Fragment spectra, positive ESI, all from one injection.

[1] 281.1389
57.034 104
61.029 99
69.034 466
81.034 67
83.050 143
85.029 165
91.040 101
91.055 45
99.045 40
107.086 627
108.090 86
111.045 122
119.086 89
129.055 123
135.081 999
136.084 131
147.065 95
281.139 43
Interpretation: Ion formula C15H21O5+; adduct and structure open. Confidence 1.00. Retention time: 21.5 min.
Candidates for C15H22O6 [M+H-H2O]+, with the chance of each: Cc1ccc(C2OC(CO)C(O)C(C(O)CO)O2)cc1C: 0.27 | Cc1ccc(C2OCC(O)C(C(O)C(O)CO)O2)cc1C: 0.09 | Cc1ccc(C2OCC(O)C(C(O)C(O)CO)O2)c(C)c1: 0.07 | not listed: 0.57

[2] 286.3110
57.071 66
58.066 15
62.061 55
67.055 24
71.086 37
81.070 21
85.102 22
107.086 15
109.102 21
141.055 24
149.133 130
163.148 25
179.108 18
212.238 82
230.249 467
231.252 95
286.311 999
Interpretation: Ion formula C18H40NO+; adduct and structure open. Confidence 0.99. Retention time: 21.8 min.

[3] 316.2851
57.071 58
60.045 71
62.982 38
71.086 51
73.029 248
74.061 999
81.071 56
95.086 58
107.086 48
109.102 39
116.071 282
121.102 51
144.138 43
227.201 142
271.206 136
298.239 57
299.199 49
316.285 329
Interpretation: Ion formula C18H38NO3+; adduct and structure open. Confidence 0.98. Retention time: 21.9 min.
Candidates for C18H37NO3 [M+H]+, with the chance of each: CCCCCCCCCCCCCCNC(C(=O)O)C(C)O: 0.07 | CCCCCCCCCCCCCCCNC(CO)C(=O)O: 0.04 | not listed: 0.89

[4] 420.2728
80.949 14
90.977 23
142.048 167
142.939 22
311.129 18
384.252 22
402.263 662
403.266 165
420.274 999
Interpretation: C22H39NNaO5+; most likely C22H39NO5 as [M+Na]+. No structure assigned. Confidence 0.98. Retention time: 21.5 min.

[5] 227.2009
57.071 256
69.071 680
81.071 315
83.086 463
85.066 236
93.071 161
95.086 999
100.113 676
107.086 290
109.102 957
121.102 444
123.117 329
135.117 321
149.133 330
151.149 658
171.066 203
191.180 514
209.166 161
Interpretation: C14H27O2+; most likely C14H26O2 as [M+H]+. No structure assigned. Confidence 0.93. Retention time: 21.5 min.

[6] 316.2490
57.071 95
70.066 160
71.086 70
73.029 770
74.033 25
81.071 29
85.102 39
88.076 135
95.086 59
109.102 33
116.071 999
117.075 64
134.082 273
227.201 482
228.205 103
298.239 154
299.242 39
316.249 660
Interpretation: Ion formula C17H34NO4+; adduct and structure open. Likely class: Fatty Acyls. Confidence 1.00. Retention time: 21.3 min.

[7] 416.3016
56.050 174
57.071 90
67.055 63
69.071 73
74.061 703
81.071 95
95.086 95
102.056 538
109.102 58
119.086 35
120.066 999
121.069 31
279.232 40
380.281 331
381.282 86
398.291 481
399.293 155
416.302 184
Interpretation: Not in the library, but it fragments like 3-hydroxytetradecanoyl homoserine (CCCCCCCCCCCC(O)CC(=O)NC(CCO)C(=O)O) offset by +70.0419 = +C4H6O. That gives C22H41NO6 ([M+H]+). The formula is firmer than the structure. Retention time: 21.3 min.

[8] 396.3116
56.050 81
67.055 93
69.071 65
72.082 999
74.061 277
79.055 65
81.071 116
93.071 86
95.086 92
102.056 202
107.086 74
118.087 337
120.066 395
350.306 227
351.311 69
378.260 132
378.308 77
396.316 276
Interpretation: Ion formula C23H42NO4+; adduct and structure open. Likely class: Carboxylic acids and derivatives. Confidence 1.00. Retention time: 21.7 min.

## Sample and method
Species: Cyrtopodium glutiniferum
MS platform: Q Exactive Plus
Preparation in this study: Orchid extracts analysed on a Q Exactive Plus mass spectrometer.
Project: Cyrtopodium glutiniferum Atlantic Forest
